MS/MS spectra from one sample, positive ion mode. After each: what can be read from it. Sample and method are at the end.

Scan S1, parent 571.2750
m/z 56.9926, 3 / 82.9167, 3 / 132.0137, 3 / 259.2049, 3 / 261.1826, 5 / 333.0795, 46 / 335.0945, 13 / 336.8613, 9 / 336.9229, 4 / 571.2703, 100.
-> Likely formula C26H44O12 ([M+Na]+, ion C26H44NaO12+). (p = 0.94). RT = 5.3 min.
Assigned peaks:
- 571.2703 C26H44NaO12+ precursor
- 335.0945 C11H20NaO10+
- 333.0795 C11H18NaO10+
- 261.1826 C15H26NaO2+
- 259.2049 C18H27O+

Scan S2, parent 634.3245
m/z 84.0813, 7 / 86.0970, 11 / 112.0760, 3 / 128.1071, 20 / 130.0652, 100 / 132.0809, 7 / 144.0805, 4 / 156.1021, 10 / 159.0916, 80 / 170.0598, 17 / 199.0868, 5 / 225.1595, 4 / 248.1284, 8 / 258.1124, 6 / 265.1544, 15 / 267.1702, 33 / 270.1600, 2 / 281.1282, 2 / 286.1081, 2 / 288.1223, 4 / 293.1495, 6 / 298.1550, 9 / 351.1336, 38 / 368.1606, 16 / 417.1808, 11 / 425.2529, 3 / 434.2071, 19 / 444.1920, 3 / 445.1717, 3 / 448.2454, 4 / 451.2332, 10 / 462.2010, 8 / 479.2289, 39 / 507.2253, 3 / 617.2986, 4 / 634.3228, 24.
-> Likely formula C34H43N5O7 ([M+H]+, ion C34H44N5O7+). Likely class: Carboxylic acids and derivatives. (p = 0.97). RT = 6.6 min.
Assigned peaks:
- 634.3228 C34H44N5O7+ precursor
- 479.2289 C26H31N4O5+
- 451.2332 C25H31N4O4+
- 448.2454 C23H34N3O6+
- 434.2071 C25H28N3O4+
- 417.1808 C25H25N2O4+
- 368.1606 C20H22N3O4+
- 351.1336 C20H19N2O4+
- 298.1550 C17H20N3O2+
- 293.1495 C15H21N2O4+
- 288.1223 C16H18NO4+
- 267.1702 C14H23N2O3+
- 265.1544 C14H21N2O3+
- 258.1124 C15H16NO3+
- 248.1284 C14H18NO3+
- 199.0868 C12H11N2O+
- 170.0598 C11H8NO+
- 159.0916 C10H11N2+
- 156.1021 C8H14NO2+
- 144.0805 C10H10N+
- 132.0809 C9H10N+
- 130.0652 C9H8N+
- 128.1071 C7H14NO+
- 86.0970 C5H12N+
- 84.0813 C5H10N+

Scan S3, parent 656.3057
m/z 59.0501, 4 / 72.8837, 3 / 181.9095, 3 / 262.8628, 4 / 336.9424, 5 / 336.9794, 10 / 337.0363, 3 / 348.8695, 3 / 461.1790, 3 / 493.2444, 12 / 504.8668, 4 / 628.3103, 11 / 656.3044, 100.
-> Likely formula C34H43N5O7 ([M+Na]+, ion C34H43N5NaO7+). Likely class: Carboxylic acids and derivatives. Another ion of the same compound would help confirm this. (p = 0.90). RT = 6.6 min.
Assigned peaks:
- 656.3044 C34H43N5NaO7+ precursor
- 628.3103 C33H43N5NaO6+ (CO lost)
- 461.1790 C23H26N4NaO5+
- 59.0501 C3H7O+

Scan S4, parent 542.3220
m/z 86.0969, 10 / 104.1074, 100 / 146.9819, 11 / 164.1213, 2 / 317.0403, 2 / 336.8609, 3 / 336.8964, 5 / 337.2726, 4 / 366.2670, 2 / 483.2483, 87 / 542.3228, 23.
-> Likely formula C26H50NO7P ([M+Na]+, ion C26H50NNaO7P+). Likely class: Glycerophospholipids. (p = 0.99). RT = 7.1 min.
Assigned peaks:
- 542.3228 C26H50NNaO7P+ precursor
- 483.2483 C23H41NaO7P+ (C3H9N lost)
- 146.9819 C2H5NaO4P+
- 104.1074 C5H14NO+
- 86.0969 C5H12N+

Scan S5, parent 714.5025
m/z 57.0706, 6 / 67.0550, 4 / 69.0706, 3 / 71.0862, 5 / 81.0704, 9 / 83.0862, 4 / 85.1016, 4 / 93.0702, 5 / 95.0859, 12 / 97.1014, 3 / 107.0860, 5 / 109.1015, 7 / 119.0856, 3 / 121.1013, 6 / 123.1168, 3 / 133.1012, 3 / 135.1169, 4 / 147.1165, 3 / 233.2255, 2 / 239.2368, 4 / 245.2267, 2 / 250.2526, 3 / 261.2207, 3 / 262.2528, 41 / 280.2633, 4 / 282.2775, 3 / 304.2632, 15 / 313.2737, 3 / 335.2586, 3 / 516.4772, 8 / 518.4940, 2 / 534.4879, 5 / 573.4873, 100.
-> [M+H]+ of PE 34:3, C39H72NO8P. (p = 0.94). RT = 7.8 min.
Assigned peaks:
- 573.4873 C37H65O4+
- 534.4879 C34H64NO3+
- 516.4772 C34H62NO2+
- 304.2632 C20H34NO+
- 262.2528 C18H32N+
- 135.1169 C10H15+
- 121.1013 C9H13+
- 109.1015 C8H13+
- 107.0860 C8H11+
- 95.0859 C7H11+
- 93.0702 C7H9+
- 81.0704 C6H9+
- 71.0862 C5H11+
- 57.0706 C4H9+

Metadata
Organism: Glycine max
Acquired on: Orbitrap Fusion
Setting: botanical garden, adult live plants
Project: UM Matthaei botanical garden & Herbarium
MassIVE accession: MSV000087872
